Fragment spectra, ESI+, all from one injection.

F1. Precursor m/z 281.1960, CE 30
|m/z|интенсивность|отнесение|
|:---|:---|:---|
|59.0498|100|C3H7O+|
|89.0598|36|C4H9O2+|
|107.0703|20|C4H11O3+|
|117.0908|19|C6H13O2+|
|68.9076|9||
|57.0341|7|C3H5O+|
|165.1129|7|C7H17O4+|
|147.1017|5|C7H15O3+|
|84.0811|4||
|281.1935|4|C13H29O6+ (precursor)|
|86.0968|4||
|223.1541|3||
|73.0290|3||
|87.0442|3||
Interpretation: C13H29O6+; most likely C13H28O6 as [M+H]+. No structure assigned. Confidence 0.97. Retention time: 411 s.
Structure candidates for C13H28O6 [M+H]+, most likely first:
  COCC(O)COC(C)COC(C)COC(C)CO 0.35
  something else 0.65

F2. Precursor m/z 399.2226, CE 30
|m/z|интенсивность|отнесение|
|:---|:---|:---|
|73.0289|100|C3H5O2+|
|89.0598|75|C4H9O2+|
|133.0860|46||
|177.1123|16|C8H17O4+|
|371.2281|15|C16H35O9+ loss of CO|
|70.0658|5||
|205.1073|5|C9H17O5+|
|87.0444|4|C4H7O2+|
|86.0966|4||
|71.0860|4||
|84.0810|4||
|147.0651|4||
Interpretation: C17H35O10+; most likely C17H34O10 as [M+H]+. No structure assigned. Confidence 0.91. Retention time: 407 s.
Structure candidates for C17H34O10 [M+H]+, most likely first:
  O=COCCOCCOCCOCCOCCOCCOCCOCCO (in silico) 0.17
  O=C(O)CCOCCOCCOCCOCCOCCOCCOCCO 0.15
  something else 0.68

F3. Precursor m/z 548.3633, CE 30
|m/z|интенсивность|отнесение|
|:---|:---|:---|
|89.0597|100|C4H9O2+|
|548.3645|95|C24H54NO12+ (precursor)|
|133.0858|57||
|103.0389|53|C4H7O3+|
|503.3057|51|C22H47O12+ loss of C2H7N|
|177.1119|25|C8H17O4+|
|87.0440|19|C4H7O2+|
|504.3108|8||
|147.0654|7|C6H11O4+|
|531.2621|7||
|513.2563|6||
|70.0657|5||
|221.1378|5|C10H21O5+|
|131.0705|5|C6H11O3+|
Interpretation: C24H54NO12+; most likely C24H50O12 as [M+NH4]+. No structure assigned. Confidence 0.92. Retention time: 401 s.

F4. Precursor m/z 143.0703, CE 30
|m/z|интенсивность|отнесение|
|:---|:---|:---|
|69.0705|100|C5H9+ loss of C2H2O3|
|73.0652|38|C4H9O+ loss of C3H2O2|
|78.0150|16||
|82.0532|14||
Interpretation: Ion formula C7H11O3+; adduct and structure open. Confidence 0.99. Retention time: 393 s.

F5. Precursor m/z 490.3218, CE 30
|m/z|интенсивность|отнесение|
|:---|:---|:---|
|89.0597|100|C4H9O2+|
|133.0858|48||
|473.2974|28|C21H45O11+ loss of NH3|
|87.0441|16|C4H7O2+|
|415.2531|15|C18H39O10+ loss of C3H9NO|
|177.1119|15|C8H17O4+|
|490.3251|15|C21H48NO11+ (precursor)|
|86.0968|7||
|70.0656|7||
|59.0499|6|C3H7O+|
|131.0703|5|C6H11O3+|
|175.0961|5|C8H15O4+|
|84.0809|4||
|116.0705|3||
Interpretation: C21H48NO11+; most likely C21H44O11 as [M+NH4]+. No structure assigned. Confidence 0.94. Retention time: 418 s.
Structure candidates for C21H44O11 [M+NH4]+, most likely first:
  COCCOCCOCCOCCOCCOCCOCCOCCOCCOCCO 0.30
  OCCOCCOCCOCCOCCCOCCOCCOCCOCCOCCO (in silico) 0.03
  CC(O)COCCOCCOCCOCCOCCOCCOCCOCCOCCO 0.03
  something else 0.64

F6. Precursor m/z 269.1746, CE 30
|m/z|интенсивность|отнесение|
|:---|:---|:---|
|269.1745|100|C15H25O4+ (precursor)|
|197.1170|24|C11H17O3+ loss of C4H8O|
|179.1066|17|C11H15O2+ loss of C4H10O2|
|135.0802|15|C9H11O+|
|81.0700|14|C6H9+|
|107.0853|11|C8H11+|
|109.1011|11|C8H13+|
|233.1533|10|C15H21O2+ loss of 2 H2O|
|95.0855|10|C7H11+|
|93.0698|10|C7H9+|
|69.0702|9|C5H9+|
|251.1642|8|C15H23O3+ loss of H2O|
|133.1003|8||
|119.0853|7|C9H11+|
Interpretation: The ion is best explained as C15H25O4+. Retention time: 397 s.

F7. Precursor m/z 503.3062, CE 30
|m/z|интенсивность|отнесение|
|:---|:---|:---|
|89.0598|100|C4H9O2+|
|133.0858|62||
|103.0389|58||
|177.1120|24|C8H17O4+|
|87.0441|18|C4H7O2+|
|487.2386|15||
|503.3073|12|C22H47O12+ (precursor)|
|147.0651|7||
|191.0914|6||
|131.0701|5|C6H11O3+|
|86.0964|5||
|205.0698|4||
|221.1385|4|C10H21O5+|
|235.1178|4||
Interpretation: C22H46O12, [M+H]+: undecaethylene glycol or an isomer (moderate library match). OCCOCCOCCOCCOCCOCCOCCOCCOCCOCCOCCO May be an in-source fragment of F3. Retention time: 399 s.

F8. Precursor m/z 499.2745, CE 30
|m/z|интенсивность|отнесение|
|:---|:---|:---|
|89.0598|100|C4H9O2+|
|103.0389|88|C4H7O3+|
|133.0858|45||
|87.0442|42|C4H7O2+|
|131.0699|16|C6H11O3+|
|177.1120|15|C8H17O4+|
|147.0651|12|C6H11O4+|
|191.0917|8|C8H15O5+|
|59.0498|8|C3H7O+|
|70.0657|8||
|175.0966|7|C8H15O4+|
|86.0965|6||
|73.0288|5|C3H5O2+|
|116.0707|5||
Interpretation: Ion formula C22H43O12+; adduct and structure open. Confidence 0.98. Retention time: 406 s.

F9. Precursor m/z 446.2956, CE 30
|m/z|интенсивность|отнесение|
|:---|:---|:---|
|89.0597|100|C4H9O2+|
|133.0858|50||
|429.2697|37|C19H41O10+ loss of NH3|
|371.2278|21|C16H35O9+ loss of C3H9NO|
|177.1122|16|C8H17O4+|
|87.0440|14|C4H7O2+|
|446.2971|9|C19H44NO10+ (precursor)|
|59.0497|8|C3H7O+|
|86.0966|7||
|70.0657|7||
|72.0812|5||
|84.0809|5||
|131.0702|4||
|430.2722|4||
Interpretation: C19H44NO10+; most likely C19H40O10 as [M+NH4]+. No structure assigned. Confidence 0.96. Retention time: 401 s.
Structure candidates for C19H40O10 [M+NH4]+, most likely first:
  CC(O)COCCOCCOCCOCCOCCOCCOCCOCCO 0.27
  CC(CO)OCCOCCOCCOCCOCCOCCOCCOCCO (in silico) 0.09
  nonaethylene glycol monomethyl ether, COCCOCCOCCOCCOCCOCCOCCOCCOCCO 0.07
  OCCCOCCOCCOCCOCCOCCOCCOCCOCCO (in silico) 0.04
  something else 0.53

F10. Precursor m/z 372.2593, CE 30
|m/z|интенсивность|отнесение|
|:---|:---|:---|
|89.0597|100|C4H9O2+|
|133.0858|58||
|355.2331|52|C16H35O8+ loss of NH3|
|59.0498|24|C3H7O+|
|297.1899|21|C13H29O7+ loss of C3H9NO|
|91.0573|16||
|86.0968|14||
|70.0657|11||
|239.1490|11|C10H23O6+|
|84.0810|11||
|356.0712|10||
|177.1124|10|C8H17O4+|
|87.0443|8|C4H7O2+|
|73.0290|7|C3H5O2+|
Interpretation: C16H38NO8+; most likely C16H34O8 as [M+NH4]+. No structure assigned. Confidence 0.94. Retention time: 403 s.
Structure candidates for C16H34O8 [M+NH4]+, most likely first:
  COCCOCCOCCOCCOCCOCCOCCOC 0.08
  CC(O)COC(C)COCCOCCOCCOCCOCCO (in silico) 0.06
  OCCCOCCOCCOCCOCCOCCOCCCO 0.04
  something else 0.82

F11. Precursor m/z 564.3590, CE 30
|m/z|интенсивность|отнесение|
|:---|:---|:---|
|89.0597|100|C4H9O2+ (*CCOCCO)|
|133.0858|51||
|547.3317|36|C24H51O13+ loss of NH3|
|564.3586|16|C24H54NO13+ (precursor)|
|177.1120|16|C8H17O4+ (*CCOCCOCCOCCO)|
|87.0441|11|C4H7O2+|
|548.3350|5||
|221.1383|4|C10H21O5+ (*CCOCCOCCOCCOCCO)|
Interpretation: Level 2: dodecaethylene glycol | C24H50O13 | [M+NH4]+ | OCCOCCOCCOCCOCCOCCOCCOCCOCCOCCOCCOCCO. Retention time: 417 s.

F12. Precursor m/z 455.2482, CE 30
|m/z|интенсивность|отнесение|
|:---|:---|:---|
|89.0597|100|C4H9O2+|
|103.0389|84|C4H7O3+|
|133.0858|55||
|87.0442|49|C4H7O2+|
|147.0652|19|C6H11O4+|
|131.0704|13|C6H11O3+|
|177.1119|12|C8H17O4+|
|59.0496|10|C3H7O+|
|191.0913|8|C8H15O5+|
|70.0657|8||
|175.0968|6|C8H15O4+|
|68.9808|6||
|86.0967|5||
|121.0860|4|C5H13O3+|
Interpretation: Ion formula C20H39O11+; adduct and structure open. Confidence 0.99. Retention time: 389 s.
Structure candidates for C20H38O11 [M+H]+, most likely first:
  O=C1COCCOCCOCCOCCOCCOCCOCCOCCOCCO1 (in silico) 0.13
  COC(=O)CCOCCOCCOCCOCCOCCOCCOCCC(=O)OC 0.09
  something else 0.78

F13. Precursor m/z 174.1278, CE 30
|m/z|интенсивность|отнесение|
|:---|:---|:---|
|86.0965|100|C5H12N+ loss of C7H4|
|174.1275|83|C12H16N+ (precursor)|
|132.1017|25||
|128.1069|17||
|132.0806|16|C9H10N+ loss of C3H6|
|159.1037|5||
|118.0650|5|C8H8N+ loss of C4H8|
|156.1017|3||
|69.0735|3||
Interpretation: Ion formula C12H16N+; adduct and structure open. Confidence 1.00. Retention time: 393 s.
Structure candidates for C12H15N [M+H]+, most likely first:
  2,2,4-Trimethyl-1,2-dihydroquinoline, CC1=CC(C)(C)Nc2ccccc21 0.35
  something else 0.65

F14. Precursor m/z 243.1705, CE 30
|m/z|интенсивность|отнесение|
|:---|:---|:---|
|72.0812|100|C4H10N+|
|88.0394|7|C3H6NO2+|
|84.0810|5|C5H10N+|
|55.0548|5|C4H7+|
|86.0967|5|C5H12N+|
|144.1016|4||
Interpretation: Ion formula C12H23N2O3+; adduct and structure open. Confidence 0.98. Retention time: 400 s.

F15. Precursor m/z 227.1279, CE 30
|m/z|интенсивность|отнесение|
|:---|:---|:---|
|121.1011|100|C9H13+|
|191.1066|42|C12H15O2+ loss of 2 H2O|
|163.1116|34|C11H15O+ loss of CH2O2 + H2O|
|85.0649|31|C5H9O+|
|209.1169|24|C12H17O3+ loss of H2O|
|149.0963|23|C10H13O+ loss of C2H6O3|
|227.1278|15|C12H19O4+ (precursor)|
|181.1219|15|C11H17O2+ loss of CH2O2|
|114.0912|15||
|131.0853|15|C10H11+ loss of C2H8O4|
|145.1013|12|C11H13+ loss of CH6O4|
|167.1067|11|C10H15O2+ loss of C2H4O2|
|119.0855|10|C9H11+|
|73.0110|8||
Interpretation: Ion formula C12H19O4+; adduct and structure open. Confidence 1.00. Retention time: 393 s.
Structure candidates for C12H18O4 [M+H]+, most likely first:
  12-hydroxyjasmonic acid, O=C(O)CC1CCC(=O)C1CC=CCCO 0.14
  5-[4-(5-oxooxolan-2-yl)butyl]oxolan-2-one, O=C1CCC(CCCCC2CCC(=O)O2)O1 0.14
  something else 0.72

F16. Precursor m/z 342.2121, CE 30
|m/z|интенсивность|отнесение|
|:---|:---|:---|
|87.0441|100|C4H7O2+|
|325.1853|19|C14H29O8+ loss of NH3|
|70.0656|14||
|89.0597|12|C4H9O2+|
|265.0858|11||
|229.1546|8||
|297.1128|7||
|103.0390|6|C4H7O3+|
|86.0965|5||
|133.0857|4||
|132.0768|3||
Interpretation: C14H32NO8+; most likely C14H28O8 as [M+NH4]+. No structure assigned. Confidence 0.94. Retention time: 392 s.
Structure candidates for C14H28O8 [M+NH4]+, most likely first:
  COCCOCCOCCOCCOCCOCC(=O)OC 0.18
  formylmethyl hexaethylene glycol, O=CCOCCOCCOCCOCCOCCOCCO 0.04
  COC(=O)CCOCCOCCOCCOCCOCCO 0.04
  something else 0.74

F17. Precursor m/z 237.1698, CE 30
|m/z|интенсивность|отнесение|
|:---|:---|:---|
|59.0498|100|C3H7O+|
|117.0913|13|C6H13O2+|
|57.0340|5|C3H5O+|
|121.0648|4|C8H9O+|
|87.0441|3||
|84.0810|3||
Interpretation: C11H25O5+; most likely C11H24O5 as [M+H]+. No structure assigned. Likely class: Organooxygen compounds. Confidence 0.97. Retention time: 389 s.

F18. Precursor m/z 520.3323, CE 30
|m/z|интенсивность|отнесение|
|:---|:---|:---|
|89.0597|100|C4H9O2+ (*CCOCCO)|
|133.0858|51||
|503.3060|44|C22H47O12+ loss of NH3|
|177.1121|17|C8H17O4+ (*CCOCCOCCOCCO)|
|520.3329|16|C22H50NO12+ (precursor)|
|87.0441|9|C4H7O2+|
|504.3097|5||
|221.1383|4|C10H21O5+ (*CCOCCOCCOCCOCCO)|
Interpretation: C22H46O12, seen as [M+NH4]+. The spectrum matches undecaethylene glycol, OCCOCCOCCOCCOCCOCCOCCOCCOCCOCCOCCO (MSI level 2). No standard was run, so an isomer is possible. Retention time: 399 s.

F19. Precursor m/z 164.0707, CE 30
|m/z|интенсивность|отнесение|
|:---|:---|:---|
|136.0757|100|C8H10NO+ loss of CO|
|147.0443|36|C9H7O2+ loss of NH3|
|164.0708|33|C9H10NO2+ (precursor)|
|119.0492|7|C8H7O+ loss of CH3NO|
|140.9823|6||
|91.0543|5|C7H7+ loss of C2H3NO2|
|119.0851|5||
|137.0797|3||
|140.0704|3||
Interpretation: Ion formula C9H10NO2+; adduct and structure open. Confidence 0.95. Retention time: 413 s.

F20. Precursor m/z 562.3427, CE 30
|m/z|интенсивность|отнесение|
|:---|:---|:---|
|562.3443|100|C24H52NO13+ (precursor)|
|87.0442|45|C4H7O2+|
|89.0597|40|C4H9O2+|
|103.0389|35|C4H7O3+|
|133.0858|31||
|499.2742|15|C22H43O12+ loss of C2H9NO|
|177.1119|13|C8H17O4+|
|517.2871|10|C22H45O13+ loss of C2H7N|
|147.0651|10|C6H11O4+|
|191.0914|9|C8H15O5+|
|70.0656|7||
|86.0964|7||
|131.0704|6|C6H11O3+|
|59.0497|4|C3H7O+|
Interpretation: Ion formula C24H52NO13+; adduct and structure open. Likely class: Carboxylic acids and derivatives. Confidence 1.00. Retention time: 405 s.

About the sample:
MS platform: Thermo Scientific Q Exactive Plus
